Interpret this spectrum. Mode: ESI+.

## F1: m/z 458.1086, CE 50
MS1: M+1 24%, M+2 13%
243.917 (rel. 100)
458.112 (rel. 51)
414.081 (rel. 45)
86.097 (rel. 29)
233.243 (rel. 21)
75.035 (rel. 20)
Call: No confident match or formula. Eluted at 7.6 min.

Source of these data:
Species: Escherichia coli
Instrument: Thermo Orbitrap Exploris 240
This injection: material: culture supernatant; strain: clinical isolate; time: 4 h; dose: 4x MIC
Title: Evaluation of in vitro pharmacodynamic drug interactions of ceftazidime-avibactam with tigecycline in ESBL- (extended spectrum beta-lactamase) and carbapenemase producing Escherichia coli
